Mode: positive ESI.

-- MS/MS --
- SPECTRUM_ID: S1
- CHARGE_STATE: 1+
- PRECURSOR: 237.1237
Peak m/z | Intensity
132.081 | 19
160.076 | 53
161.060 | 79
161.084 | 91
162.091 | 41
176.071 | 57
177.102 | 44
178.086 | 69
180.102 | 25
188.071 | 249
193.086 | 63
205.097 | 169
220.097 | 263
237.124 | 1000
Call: Likely formula C12H16N2O3 ([M+H]+, ion C12H17N2O3+). Retention 97 s.
Assigned peaks: 132.081 C9H10N+; 160.076 C10H10NO+ (loss of C2H7NO2); 161.060 C10H9O2+ (loss of C2H8N2O); 161.084 C10H11NO+•; 162.091 C10H12NO+ (loss of C2H5NO2); 176.071 C10H10NO2+ (loss of C2H7NO); 177.102 C10H13N2O+ (loss of C2H4O2); 178.086 C10H12NO2+ (loss of C2H5NO); 180.102 C10H14NO2+ (loss of C2H3NO); 188.071 C11H10NO2+ (loss of CH7NO); 193.086 C11H13O3+ (loss of CH4N2); 205.097 C11H13N2O2+ (loss of CH4O); 220.097 C12H14NO3+ (loss of NH3); 237.124 precursor

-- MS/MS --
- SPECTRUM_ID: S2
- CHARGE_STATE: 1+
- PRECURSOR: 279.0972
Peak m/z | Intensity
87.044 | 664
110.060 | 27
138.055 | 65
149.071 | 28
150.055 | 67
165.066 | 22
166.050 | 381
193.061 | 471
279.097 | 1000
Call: Formula C13H14N2O5 ([M+H]+), rings plus double bonds: 8. No structure assigned. Retention 98 s.
Assigned peaks: 87.044 C4H7O2+; 110.060 C6H8NO+; 138.055 C7H8NO2+; 149.071 C8H9N2O+; 150.055 C8H8NO2+; 166.050 C8H8NO3+; 193.061 C9H9N2O3+ (loss of C4H6O2); 279.097 precursor

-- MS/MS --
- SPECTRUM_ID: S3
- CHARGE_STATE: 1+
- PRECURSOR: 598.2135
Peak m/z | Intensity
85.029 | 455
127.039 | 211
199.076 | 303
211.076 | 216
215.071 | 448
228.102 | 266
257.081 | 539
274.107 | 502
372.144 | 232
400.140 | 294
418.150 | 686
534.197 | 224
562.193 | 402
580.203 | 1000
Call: Tentative composition C27H36NO14+. Retention 101 s.
Assigned peaks: 85.029 C4H5O2+; 127.039 C6H7O3+; 199.076 C13H11O2+; 211.076 C14H11O2+; 215.071 C13H11O3+; 228.102 C14H14NO2+; 257.081 C15H13O4+; 274.107 C15H16NO4+; 372.144 C20H22NO6+; 400.140 C21H22NO7+; 418.150 C21H24NO8+; 534.197 C26H32NO11+ (loss of CH2O2 + H2O); 562.193 C27H32NO12+ (loss of 2 H2O); 580.203 C27H34NO13+ (loss of H2O)

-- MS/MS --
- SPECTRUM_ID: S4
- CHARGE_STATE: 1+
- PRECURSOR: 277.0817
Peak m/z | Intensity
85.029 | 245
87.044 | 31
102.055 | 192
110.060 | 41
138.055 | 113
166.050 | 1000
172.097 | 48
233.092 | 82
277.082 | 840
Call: Tentative composition C13H13N2O5+. This ion alone may not settle the call. Retention 102 s.
Assigned peaks: 85.029 C4H5O2+; 102.055 C4H8NO2+; 110.060 C6H8NO+; 138.055 C7H8NO2+; 166.050 C8H8NO3+; 233.092 C12H13N2O3+ (loss of CO2); 277.082 precursor

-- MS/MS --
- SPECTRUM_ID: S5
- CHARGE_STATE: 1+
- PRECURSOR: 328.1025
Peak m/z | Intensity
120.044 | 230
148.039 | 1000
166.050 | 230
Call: Likely formula C14H17NO8 ([M+H]+, ion C14H18NO8+). Retention 104 s.
Assigned peaks: 120.044 C7H6NO+; 148.039 C8H6NO2+; 166.050 C8H8NO3+
Chance of each structure for C14H17NO8 [M+H]+: HBOA + O-Hex, O=C1Nc2ccccc2OC1OC1OC(CO)C(O)C(O)C1O, p=0.37; O=C1Oc2ccccc2NC1OC1OC(CO)C(O)C(O)C1O, p=0.11; something else, p=0.52

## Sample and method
Species: Zea mays, Bacillus subtilis
Instrument: Q-Exactive
Preparation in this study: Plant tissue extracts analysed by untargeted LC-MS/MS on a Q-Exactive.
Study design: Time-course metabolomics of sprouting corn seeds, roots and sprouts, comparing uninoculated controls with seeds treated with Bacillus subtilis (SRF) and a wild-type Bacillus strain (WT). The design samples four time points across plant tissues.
Time: time point T4
Material: sprout
Data set: Corn Time Laps II
